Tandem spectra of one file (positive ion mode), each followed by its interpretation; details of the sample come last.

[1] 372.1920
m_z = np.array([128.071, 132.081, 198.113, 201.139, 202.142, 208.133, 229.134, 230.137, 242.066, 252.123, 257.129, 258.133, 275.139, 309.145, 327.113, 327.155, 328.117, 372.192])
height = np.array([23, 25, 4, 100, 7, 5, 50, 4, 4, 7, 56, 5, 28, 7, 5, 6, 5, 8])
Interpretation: Ion C20H26N3O4+, likely [M+H]+ of C20H25N3O4; structure open. Likely class: Carboxylic acids and derivatives. It comes off at 172 s.

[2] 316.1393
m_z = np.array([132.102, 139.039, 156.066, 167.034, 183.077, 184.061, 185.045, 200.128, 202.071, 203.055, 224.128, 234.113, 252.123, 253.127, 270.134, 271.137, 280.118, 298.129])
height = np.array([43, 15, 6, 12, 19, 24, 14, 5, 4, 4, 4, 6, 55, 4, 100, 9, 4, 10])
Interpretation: Ion C14H22NO7+, likely [M+H]+ of C14H21NO7; structure open. Likely class: Carboxylic acids and derivatives. It comes off at 180 s.

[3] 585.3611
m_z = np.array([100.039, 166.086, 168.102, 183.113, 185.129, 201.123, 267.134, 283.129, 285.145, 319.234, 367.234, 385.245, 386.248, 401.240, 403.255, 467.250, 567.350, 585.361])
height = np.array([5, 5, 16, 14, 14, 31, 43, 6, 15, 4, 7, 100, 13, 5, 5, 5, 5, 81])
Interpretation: dehydroxynocardamine, C27H48N6O8, [M+H]+, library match (level 2). SMILES O=C1CCC(=O)NCCCCCN(O)C(=O)CCC(=O)NCCCCCN(O)C(=O)CCC(=O)NCCCCCN1. It comes off at 166 s.

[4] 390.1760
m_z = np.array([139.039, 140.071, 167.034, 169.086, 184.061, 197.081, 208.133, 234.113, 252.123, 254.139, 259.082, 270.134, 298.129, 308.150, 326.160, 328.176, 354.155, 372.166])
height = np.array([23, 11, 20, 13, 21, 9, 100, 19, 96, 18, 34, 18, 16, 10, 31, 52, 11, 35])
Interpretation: The ion is C17H28NO9+. Likely class: Carboxylic acids and derivatives. It comes off at 170 s.

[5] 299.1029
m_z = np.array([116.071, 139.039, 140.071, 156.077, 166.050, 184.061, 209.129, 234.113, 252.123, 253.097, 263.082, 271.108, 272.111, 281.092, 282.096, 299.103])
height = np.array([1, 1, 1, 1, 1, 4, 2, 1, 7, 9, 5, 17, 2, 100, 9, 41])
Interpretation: Ion C16H15N2O4+, likely [M+H]+ of C16H14N2O4; structure open. It comes off at 175 s.
Ranked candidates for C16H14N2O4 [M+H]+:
O=C(O)CCCc1nc(C(=O)O)cc2c1[nH]c1ccccc12 (in silico): 0.17
none of these: 0.83

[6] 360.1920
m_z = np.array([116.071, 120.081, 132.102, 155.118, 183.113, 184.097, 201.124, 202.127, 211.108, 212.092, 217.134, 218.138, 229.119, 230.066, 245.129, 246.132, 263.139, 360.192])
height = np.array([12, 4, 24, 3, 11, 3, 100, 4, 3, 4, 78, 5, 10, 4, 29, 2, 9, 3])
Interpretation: Ion C19H26N3O4+, likely [M+H]+ of C19H25N3O4; structure open. Likely class: Polypeptides. It comes off at 164 s.
Ranked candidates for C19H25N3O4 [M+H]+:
Pro-Phe-Pro, O=C(NC(Cc1ccccc1)C(=O)N1CCCC1C(=O)O)C1CCCN1: 0.46
Phe-Pro-Pro, NC(Cc1ccccc1)C(=O)N1CCCC1C(=O)N1CCCC1C(=O)O: 0.19
none of these: 0.35

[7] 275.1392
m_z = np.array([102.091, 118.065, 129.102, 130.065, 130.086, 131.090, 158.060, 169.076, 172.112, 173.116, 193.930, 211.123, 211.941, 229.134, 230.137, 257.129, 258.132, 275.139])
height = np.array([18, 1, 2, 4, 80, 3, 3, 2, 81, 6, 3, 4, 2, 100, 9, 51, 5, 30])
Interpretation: The ion is C15H19N2O3+. It comes off at 157 s.

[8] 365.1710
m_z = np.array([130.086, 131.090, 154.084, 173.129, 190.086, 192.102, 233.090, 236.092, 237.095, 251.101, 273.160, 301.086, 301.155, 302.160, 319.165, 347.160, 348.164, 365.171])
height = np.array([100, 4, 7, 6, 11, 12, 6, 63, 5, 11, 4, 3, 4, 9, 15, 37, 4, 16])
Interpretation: Ion C18H25N2O6+, likely [M+H]+ of C18H24N2O6; structure open. It comes off at 169 s.

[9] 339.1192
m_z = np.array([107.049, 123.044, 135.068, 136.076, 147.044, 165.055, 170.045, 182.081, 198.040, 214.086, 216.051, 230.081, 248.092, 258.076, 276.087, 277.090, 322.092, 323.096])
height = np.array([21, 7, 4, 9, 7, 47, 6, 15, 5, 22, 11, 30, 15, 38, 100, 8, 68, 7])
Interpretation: The ion is C15H19N2O7+. Likely class: Carboxylic acids and derivatives. It comes off at 182 s.

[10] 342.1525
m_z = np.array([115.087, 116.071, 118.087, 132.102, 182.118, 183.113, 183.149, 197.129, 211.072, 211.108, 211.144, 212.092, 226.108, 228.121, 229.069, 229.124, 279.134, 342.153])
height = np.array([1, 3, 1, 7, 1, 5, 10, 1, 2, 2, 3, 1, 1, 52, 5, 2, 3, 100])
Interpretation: Ion C14H25NNaO7+, likely [M+Na]+ of C14H25NO7; structure open. Likely class: Carboxylic acids and derivatives. This ion alone may not settle the call. It comes off at 173 s.

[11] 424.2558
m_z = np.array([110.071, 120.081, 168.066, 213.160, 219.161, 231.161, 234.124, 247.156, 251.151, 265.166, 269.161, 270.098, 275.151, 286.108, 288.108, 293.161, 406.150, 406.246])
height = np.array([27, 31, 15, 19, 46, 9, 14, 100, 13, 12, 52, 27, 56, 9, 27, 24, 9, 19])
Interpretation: Ion C20H34N5O5+, likely [M+H]+ of C20H33N5O5; structure open. Likely class: Polypeptides. It comes off at 180 s.

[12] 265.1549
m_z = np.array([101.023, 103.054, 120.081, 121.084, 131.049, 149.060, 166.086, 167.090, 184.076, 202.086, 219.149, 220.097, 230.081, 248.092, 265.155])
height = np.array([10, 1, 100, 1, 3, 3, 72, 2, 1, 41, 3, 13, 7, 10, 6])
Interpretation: Ion C14H21N2O3+, likely [M+H]+ of C14H20N2O3; structure open. Likely class: Carboxylic acids and derivatives. It comes off at 163 s.
Ranked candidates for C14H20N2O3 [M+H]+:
Valylphenylalanine, CC(C)C(N)C(=O)NC(Cc1ccccc1)C(=O)O: 0.14
2-(5-aminopentanoylamino)-3-phenylpropanoic acid, NCCCCC(=O)NC(Cc1ccccc1)C(=O)O: 0.04
none of these: 0.82

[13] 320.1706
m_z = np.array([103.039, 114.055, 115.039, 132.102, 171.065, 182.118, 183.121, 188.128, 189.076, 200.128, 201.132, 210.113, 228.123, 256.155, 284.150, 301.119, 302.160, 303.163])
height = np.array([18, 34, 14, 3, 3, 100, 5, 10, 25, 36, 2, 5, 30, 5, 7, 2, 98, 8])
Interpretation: Ion C14H26NO7+, likely [M+H]+ of C14H25NO7; structure open. Likely class: Carboxylic acids and derivatives. It comes off at 174 s.

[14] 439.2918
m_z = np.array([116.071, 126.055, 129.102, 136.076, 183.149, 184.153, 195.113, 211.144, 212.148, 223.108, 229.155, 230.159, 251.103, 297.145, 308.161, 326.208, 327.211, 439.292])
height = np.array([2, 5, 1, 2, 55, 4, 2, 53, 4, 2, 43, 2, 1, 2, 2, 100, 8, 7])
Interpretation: Ion C22H39N4O5+, likely [M+H]+ of C22H38N4O5; structure open. It comes off at 171 s.
Ranked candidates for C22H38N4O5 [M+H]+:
CC(C)CC(N)C(=O)N1CCCC1C(=O)N1CCCC1C(=O)NC(CC(C)C)C(=O)O: 0.09
CCC(C)C(N)C(=O)N1CCCC1C(=O)N1CCCC1C(=O)NC(CC(C)C)C(=O)O (in silico): 0.07
CCC(C)C(NC(=O)C1CCCN1C(=O)C1CCCN1C(=O)C(N)CC(C)C)C(=O)O (in silico): 0.04
CCC(C)C(N)C(=O)N1CCCC1C(=O)N1CCCC1C(=O)NC(C(=O)O)C(C)CC (in silico): 0.04
none of these: 0.76

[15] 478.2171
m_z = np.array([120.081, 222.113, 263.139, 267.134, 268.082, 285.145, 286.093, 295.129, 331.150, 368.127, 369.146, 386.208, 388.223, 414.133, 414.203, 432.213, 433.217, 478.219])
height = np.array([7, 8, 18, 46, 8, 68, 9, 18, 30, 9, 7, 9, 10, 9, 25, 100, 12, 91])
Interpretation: Ion C23H32N3O8+, likely [M+H]+ of C23H31N3O8; structure open. It comes off at 161 s.

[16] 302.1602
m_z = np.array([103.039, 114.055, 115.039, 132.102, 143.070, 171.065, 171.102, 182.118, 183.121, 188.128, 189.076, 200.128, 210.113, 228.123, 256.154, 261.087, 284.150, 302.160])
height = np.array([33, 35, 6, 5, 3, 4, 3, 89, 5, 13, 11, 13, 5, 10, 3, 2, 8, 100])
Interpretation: The ion is C14H24NO6+. It comes off at 173 s.

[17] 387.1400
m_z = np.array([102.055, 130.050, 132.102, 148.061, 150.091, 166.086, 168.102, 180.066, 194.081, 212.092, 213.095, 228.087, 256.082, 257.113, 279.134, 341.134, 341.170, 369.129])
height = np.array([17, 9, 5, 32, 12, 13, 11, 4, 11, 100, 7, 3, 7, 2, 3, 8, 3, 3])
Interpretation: Ion C16H23N2O9+, likely [M+H]+ of C16H22N2O9; structure open. Likely class: Carboxylic acids and derivatives. It comes off at 168 s.

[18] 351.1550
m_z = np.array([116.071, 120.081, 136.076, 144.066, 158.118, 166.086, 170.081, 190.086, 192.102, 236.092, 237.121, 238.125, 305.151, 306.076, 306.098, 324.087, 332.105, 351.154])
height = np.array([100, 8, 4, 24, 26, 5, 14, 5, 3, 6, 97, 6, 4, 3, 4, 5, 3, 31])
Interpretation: Ion C17H23N2O6+, likely [M+H]+ of C17H22N2O6; structure open. Likely class: Carboxylic acids and derivatives. It comes off at 162 s.

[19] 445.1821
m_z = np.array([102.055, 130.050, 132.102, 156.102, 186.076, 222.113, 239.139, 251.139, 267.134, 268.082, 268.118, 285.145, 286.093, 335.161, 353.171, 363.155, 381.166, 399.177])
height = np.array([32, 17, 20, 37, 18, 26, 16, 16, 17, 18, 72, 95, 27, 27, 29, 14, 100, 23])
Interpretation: Ion C19H29N2O10+, likely [M+H]+ of C19H28N2O10; structure open. Likely class: Carboxylic acids and derivatives. It comes off at 172 s.

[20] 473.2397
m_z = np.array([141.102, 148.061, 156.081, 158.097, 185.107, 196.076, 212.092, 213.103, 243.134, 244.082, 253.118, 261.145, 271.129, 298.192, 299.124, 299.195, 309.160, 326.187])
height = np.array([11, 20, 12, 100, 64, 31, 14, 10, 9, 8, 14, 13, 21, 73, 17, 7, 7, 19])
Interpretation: Ion C24H33N4O6+, likely [M+H]+ of C24H32N4O6; structure open. It comes off at 176 s.

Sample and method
Organism or sample type: Streptomyces sp. BK208
MS platform: Q Exactive
Sample: extract: methanol-water (1:1); strain: Streptomyces sp. BK208; medium: R2A; method: C18 reverse phase, positive mode, Q Exactive; material: culture supernatant
Study: Populus trees 153 microbial isolates
Accession: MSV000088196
